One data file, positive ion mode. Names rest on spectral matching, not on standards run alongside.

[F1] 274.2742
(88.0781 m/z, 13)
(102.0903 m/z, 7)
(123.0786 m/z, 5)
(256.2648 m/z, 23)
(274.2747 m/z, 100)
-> Assigned ions: 256.2648 C16H34NO+, 102.0903 C5H12NO+. Likely formula C16H35NO2 ([M+H]+, ion C16H36NO2+). RT 308 s.
Structure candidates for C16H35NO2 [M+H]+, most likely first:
  Lauryldiethanolamine, CCCCCCCCCCCCN(CCO)CCO (0.38)
  none of these (0.62)

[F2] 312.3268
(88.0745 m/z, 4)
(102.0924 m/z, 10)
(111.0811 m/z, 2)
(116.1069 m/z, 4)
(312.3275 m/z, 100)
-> Fragments: 116.1069 C6H14NO+, 111.0811 C7H11O+, 102.0924 C5H12NO+, 88.0745 C4H10NO+. Likely formula C20H41NO ([M+H]+, ion C20H42NO+). Likely class: Fatty Acyls. RT 547 s.

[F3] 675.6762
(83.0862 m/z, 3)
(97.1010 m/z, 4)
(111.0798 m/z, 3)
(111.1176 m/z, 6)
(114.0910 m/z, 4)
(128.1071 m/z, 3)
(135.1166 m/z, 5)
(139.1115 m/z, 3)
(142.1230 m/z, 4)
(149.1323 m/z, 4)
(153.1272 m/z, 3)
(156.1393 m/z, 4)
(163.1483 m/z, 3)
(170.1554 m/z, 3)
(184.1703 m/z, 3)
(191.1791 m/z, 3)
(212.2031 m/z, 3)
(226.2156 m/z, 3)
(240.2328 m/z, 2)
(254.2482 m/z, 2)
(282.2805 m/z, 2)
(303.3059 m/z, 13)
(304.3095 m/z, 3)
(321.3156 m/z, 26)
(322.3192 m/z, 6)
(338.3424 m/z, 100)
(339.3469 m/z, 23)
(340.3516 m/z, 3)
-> Fragment formulas: 338.3424 C22H44NO+, 321.3156 C22H41O+, 303.3059 C22H39+, 111.1176 C8H15+. Composition C44H87N2O2+; not identified further. Likely class: Fatty Acyls. RT 548 s.

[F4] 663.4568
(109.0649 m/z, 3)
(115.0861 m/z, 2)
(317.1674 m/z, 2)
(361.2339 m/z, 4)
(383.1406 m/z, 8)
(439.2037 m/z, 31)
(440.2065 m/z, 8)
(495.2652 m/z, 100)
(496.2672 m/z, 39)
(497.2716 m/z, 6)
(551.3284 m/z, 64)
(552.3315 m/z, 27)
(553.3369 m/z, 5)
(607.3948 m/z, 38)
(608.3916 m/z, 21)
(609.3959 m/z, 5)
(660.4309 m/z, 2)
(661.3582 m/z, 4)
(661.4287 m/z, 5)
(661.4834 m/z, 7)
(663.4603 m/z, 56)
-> Neutral losses: C4H8 (butene) to 607.3948. Level 2: Tris(2,4-di-tert-butylphenyl)phosphate | C42H63O4P | [M+H]+ | CC(C)(C)c1ccc(OP(=O)(Oc2ccc(C(C)(C)C)cc2C(C)(C)C)Oc2ccc(C(C)(C)C)cc2C(C)(C)C)c(C(C)(C)C)c1. Belongs to Organic acids and derivatives / Organic phosphoric acids and derivatives. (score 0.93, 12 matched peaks). RT 653 s.

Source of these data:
Acquired on: maXis
Study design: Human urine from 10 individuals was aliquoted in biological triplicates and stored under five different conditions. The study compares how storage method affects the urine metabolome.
Run details: run type: blank
Project: Urine Storage Study 5.16.22
